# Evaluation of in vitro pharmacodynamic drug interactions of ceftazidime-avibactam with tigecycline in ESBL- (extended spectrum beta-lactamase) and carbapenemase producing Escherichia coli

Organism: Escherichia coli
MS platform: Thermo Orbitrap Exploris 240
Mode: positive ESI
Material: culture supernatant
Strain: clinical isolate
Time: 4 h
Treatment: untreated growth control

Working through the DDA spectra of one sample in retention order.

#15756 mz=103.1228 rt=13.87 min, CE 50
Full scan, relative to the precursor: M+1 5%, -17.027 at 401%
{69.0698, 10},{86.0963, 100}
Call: Cadaverine, NCCCCCN; C5H14N2, [M+H]+. No standard was run. Class: Organonitrogen compounds.
Peaks:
86.0963 = C5H12N+ loss of NH3
Ranked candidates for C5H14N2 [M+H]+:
0.91 Cadaverine, NCCCCCN
0.09 none of these

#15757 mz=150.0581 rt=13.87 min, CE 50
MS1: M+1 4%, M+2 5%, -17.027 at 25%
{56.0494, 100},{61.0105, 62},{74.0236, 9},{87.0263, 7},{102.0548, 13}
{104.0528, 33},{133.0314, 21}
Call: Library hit: Methionine; C5H11NO2S; [M+H]+; CSCCC(N)C(=O)O. Belongs to Carboxylic acids and derivatives.
Peaks:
133.0314 = C5H9O2S+ loss of NH3
104.0528 = C4H10NS+ loss of CH2O2
102.0548 = C4H8NO2+ loss of CH4S
87.0263 = C4H7S+ loss of CH5NO2
74.0236 = C2H4NO2+ loss of C3H8S
61.0105 = C2H5S+ loss of C3H7NO2
56.0494 = C3H6N+ loss of C2H6O2S

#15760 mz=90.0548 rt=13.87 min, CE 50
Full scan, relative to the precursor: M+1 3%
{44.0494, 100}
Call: Ion formula C3H8NO2+; adduct and structure open.
Peaks:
44.0494 = C2H6N+ loss of CH2O2
Ranked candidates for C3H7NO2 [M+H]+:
0.05 Alanine, CC(N)C(=O)O
0.04 Sarcosine, CNCC(=O)O
0.03 beta-Alanine, NCCC(=O)O
0.88 none of these

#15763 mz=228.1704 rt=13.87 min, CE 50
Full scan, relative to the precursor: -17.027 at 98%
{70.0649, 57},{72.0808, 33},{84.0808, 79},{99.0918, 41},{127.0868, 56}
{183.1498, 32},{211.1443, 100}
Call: Ion formula C11H22N3O2+; adduct and structure open.
Peaks:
211.1443 = C11H19N2O2+ loss of NH3
183.1498 = C10H19N2O+ loss of CH3NO
127.0868 = C6H11N2O+
99.0918 = C5H11N2+
84.0808 = C5H10N+
72.0808 = C4H10N+
70.0649 = C4H8N+

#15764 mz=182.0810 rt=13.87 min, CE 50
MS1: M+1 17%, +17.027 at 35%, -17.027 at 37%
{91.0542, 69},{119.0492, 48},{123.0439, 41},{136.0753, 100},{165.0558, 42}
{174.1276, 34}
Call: C9H11NO3, seen as [M+H]+. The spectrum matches Tyrosine, NC(Cc1ccc(O)cc1)C(=O)O (MSI level 2). Compound class: Organic acids and derivatives > Carboxylic acids and derivatives.
Peaks:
136.0753 = C8H10NO+ loss of CH2O2
123.0439 = C7H7O2+ loss of C2H5NO
119.0492 = C8H7O+ loss of CH5NO2
91.0542 = C7H7+ loss of C2H5NO3

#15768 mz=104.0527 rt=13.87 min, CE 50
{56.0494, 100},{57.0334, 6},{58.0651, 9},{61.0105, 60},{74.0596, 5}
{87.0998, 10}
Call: Ion formula C4H10NS+; adduct and structure open. Possibly formed in the source.
Peaks:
61.0105 = C2H5S+ loss of C2H5N
58.0651 = C3H8N+ loss of CH2S
56.0494 = C3H6N+ loss of CH4S

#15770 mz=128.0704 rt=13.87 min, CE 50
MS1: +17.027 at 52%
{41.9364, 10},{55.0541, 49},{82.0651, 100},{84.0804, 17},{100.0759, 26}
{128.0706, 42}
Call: Ion formula C6H10NO2+; adduct and structure open.
Peaks:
128.0706 = precursor
100.0759 = C5H10NO+ loss of CO
84.0804 = C5H10N+ loss of CO2
82.0651 = C5H8N+ loss of CH2O2
55.0541 = C4H7+ loss of C2H3NO2
Ranked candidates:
0.31 O=C(O)C1=NCCCC1 as [M+H]+
0.07 Isoguvacine, O=C(O)C1=CCNCC1 as [M+H]+
0.04 O=C(O)C1CCC(O)CN1 as [M+H-H2O]+
0.04 4-Methylene-proline, C=C1CNC(C(=O)O)C1 as [M+H]+
0.54 none of these

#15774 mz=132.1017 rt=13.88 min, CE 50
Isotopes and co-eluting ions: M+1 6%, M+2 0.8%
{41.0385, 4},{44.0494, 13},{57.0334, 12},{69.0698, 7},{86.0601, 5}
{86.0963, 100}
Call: Level 3: C6H13NO2 | [M+H]+ | Leucine or isomer | CC(C)CC(N)C(=O)O Alternative with the same formula: Norleucine (CCCCC(N)C(=O)O). (Organic acids and derivatives / Carboxylic acids and derivatives).
Peaks:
86.0963 = C5H12N+ loss of CH2O2
69.0698 = C5H9+ loss of CH5NO2
44.0494 = C2H6N+ loss of C4H8O2
41.0385 = C3H5+ loss of C3H9NO2

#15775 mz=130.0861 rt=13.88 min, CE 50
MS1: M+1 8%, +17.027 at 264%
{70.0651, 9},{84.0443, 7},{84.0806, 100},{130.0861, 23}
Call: Ion formula C6H12NO2+; adduct and structure open. Class: Carboxylic acids and derivatives.
Peaks:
130.0861 = precursor
84.0806 = C5H10N+ loss of CH2O2
84.0443 = C4H6NO+ loss of C2H6O
70.0651 = C4H8N+ loss of C2H4O2

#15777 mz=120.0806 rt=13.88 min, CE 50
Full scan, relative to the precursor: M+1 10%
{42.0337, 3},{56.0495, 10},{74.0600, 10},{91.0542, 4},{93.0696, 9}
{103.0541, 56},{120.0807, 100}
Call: Ion formula C8H10N+; adduct and structure open. Possibly formed in the source.
Peaks:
120.0807 = precursor
103.0541 = C8H7+ loss of NH3
93.0696 = C7H9+ loss of HCN
91.0542 = C7H7+ loss of CH3N
56.0495 = C3H6N+ loss of C5H4
42.0337 = C2H4N+ loss of C6H6

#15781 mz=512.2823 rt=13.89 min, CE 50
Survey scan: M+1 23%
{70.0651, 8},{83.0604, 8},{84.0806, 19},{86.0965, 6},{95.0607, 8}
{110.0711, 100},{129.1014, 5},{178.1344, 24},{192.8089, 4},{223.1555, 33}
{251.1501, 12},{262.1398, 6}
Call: Ion formula C22H38N7O7+; adduct and structure open. Class: Polypeptides.
Peaks:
262.1398 = C10H20N3O5+
251.1501 = C12H19N4O2+
223.1555 = C11H19N4O+
178.1344 = C10H16N3+
129.1014 = C6H13N2O+
110.0711 = C5H8N3+
95.0607 = C5H7N2+
86.0965 = C5H12N+
84.0806 = C5H10N+
83.0604 = C4H7N2+
70.0651 = C4H8N+

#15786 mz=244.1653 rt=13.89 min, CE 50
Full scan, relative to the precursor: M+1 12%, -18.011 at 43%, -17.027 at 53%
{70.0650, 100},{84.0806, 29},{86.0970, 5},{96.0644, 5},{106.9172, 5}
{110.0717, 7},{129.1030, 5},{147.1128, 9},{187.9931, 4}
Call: Ion formula C11H22N3O3+; adduct and structure open. Class: Carboxylic acids and derivatives. Possibly formed in the source.
Peaks:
147.1128 = C6H15N2O2+ loss of C5H7NO
129.1030 = C6H13N2O+
110.0717 = C5H8N3+
86.0970 = C5H12N+
84.0806 = C5H10N+
70.0650 = C4H8N+
